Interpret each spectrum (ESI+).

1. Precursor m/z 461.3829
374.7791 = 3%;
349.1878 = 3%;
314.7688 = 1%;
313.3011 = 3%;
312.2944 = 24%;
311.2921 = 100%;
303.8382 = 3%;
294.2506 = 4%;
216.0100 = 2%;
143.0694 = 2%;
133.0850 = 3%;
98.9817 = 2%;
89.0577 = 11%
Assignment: Likely formula C26H52O6 ([M+H]+, ion C26H53O6+). Class: Fatty Acyls. Confidence 0.97. RT 489 s.
Structure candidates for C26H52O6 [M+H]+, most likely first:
- 2-[2-[2-(2-hydroxyethoxy)ethoxy]ethoxy]ethyl octadecanoate, CCCCCCCCCCCCCCCCCC(=O)OCCOCCOCCOCCO, p=45%
- something else, p=55%

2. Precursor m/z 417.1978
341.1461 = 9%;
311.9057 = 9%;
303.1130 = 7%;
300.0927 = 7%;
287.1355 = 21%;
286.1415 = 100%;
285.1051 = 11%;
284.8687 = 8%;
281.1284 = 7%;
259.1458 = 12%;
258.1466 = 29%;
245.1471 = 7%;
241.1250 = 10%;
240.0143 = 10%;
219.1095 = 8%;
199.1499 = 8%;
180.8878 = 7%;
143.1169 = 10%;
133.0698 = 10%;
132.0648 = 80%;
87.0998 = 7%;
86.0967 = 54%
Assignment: Assigned ions: 287.1355 C11H19N4O5+, 132.0648 C5H10NO3+, 86.0967 C5H12N+. Likely formula C17H28N4O8 ([M+H]+, ion C17H29N4O8+). Confidence 0.91. RT 132 s.
Structure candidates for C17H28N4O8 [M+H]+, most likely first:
- CCC(C)C(NC(=O)C(CC(=O)O)NC(=O)CN)C(=O)N1CC(O)CC1C(=O)O (in silico), p=7%
- CC(C)CC(NC(=O)CNC(=O)C(N)CC(=O)O)C(=O)N1CC(O)CC1C(=O)O (in silico), p=7%
- CCC(C)C(NC(=O)CNC(=O)C(N)CC(=O)O)C(=O)N1CC(O)CC1C(=O)O (in silico), p=4%
- something else, p=82%

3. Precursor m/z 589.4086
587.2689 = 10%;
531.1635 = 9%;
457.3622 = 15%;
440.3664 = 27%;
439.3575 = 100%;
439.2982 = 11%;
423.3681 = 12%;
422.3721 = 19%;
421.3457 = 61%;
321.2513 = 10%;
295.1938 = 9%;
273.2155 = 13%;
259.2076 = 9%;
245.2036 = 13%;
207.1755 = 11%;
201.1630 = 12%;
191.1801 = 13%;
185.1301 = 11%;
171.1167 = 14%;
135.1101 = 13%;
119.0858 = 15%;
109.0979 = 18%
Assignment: Assigned ions: 439.3575 C30H47O2+, 421.3457 C30H45O+, 201.1630 C15H21+, 191.1801 C14H23+, 171.1167 C13H15+, 119.0858 C9H11+. Ion formula C35H57O7+; adduct and structure open. Confidence 0.97. RT 300 s.

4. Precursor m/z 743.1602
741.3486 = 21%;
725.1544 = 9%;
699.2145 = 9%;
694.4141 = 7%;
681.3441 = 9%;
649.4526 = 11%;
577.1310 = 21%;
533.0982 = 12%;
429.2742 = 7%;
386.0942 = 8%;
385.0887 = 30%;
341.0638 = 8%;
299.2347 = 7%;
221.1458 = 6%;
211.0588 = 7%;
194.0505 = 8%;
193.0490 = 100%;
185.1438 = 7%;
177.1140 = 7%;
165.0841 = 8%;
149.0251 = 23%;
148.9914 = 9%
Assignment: Peaks explained: 577.1310 C30H25O12+, 385.0887 C20H17O8+, 193.0490 C10H9O4+. Ion formula C38H31O16+; adduct and structure open. Confidence 0.93. RT 342 s.
Structure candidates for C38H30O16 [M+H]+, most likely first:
- O=C(O)c1ccc(C(=O)OCCOC(=O)c2ccc(C(=O)OCCOC(=O)c3ccc(C(=O)OCCOC(=O)c4ccc(C(=O)O)cc4)cc3)cc2)cc1, p=38%
- something else, p=62%

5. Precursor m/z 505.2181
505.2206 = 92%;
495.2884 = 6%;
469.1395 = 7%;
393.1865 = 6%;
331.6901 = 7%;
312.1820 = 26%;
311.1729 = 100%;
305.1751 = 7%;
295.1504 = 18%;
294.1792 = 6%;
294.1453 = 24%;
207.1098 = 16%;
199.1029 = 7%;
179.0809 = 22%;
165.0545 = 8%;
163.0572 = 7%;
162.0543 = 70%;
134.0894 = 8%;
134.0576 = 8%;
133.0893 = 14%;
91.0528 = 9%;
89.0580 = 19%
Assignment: Fragments: 311.1729 C19H23N2O2+, 305.1751 C18H25O4+, 295.1504 C11H23N2O7+, 179.0809 C9H11N2O2+, 165.0545 C9H9O3+, 162.0543 C9H8NO2+. Likely formula C25H32N2O9 ([M+H]+, ion C25H33N2O9+). Class: Organooxygen compounds. Confidence 0.94. RT 201 s.
Structure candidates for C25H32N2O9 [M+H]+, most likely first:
- CC(CCc1ccccc1)NCC(OC1OC(C(=O)O)C(O)C(O)C1O)c1ccc(O)c(C(N)=O)c1, p=53%
- something else, p=47%

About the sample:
Sample origin: Homo sapiens
Mass spectrometer: maXis
Study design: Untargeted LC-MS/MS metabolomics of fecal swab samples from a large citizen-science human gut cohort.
Material: feces
Extract: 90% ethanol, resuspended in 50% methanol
Title: AmericanGut3K dataset
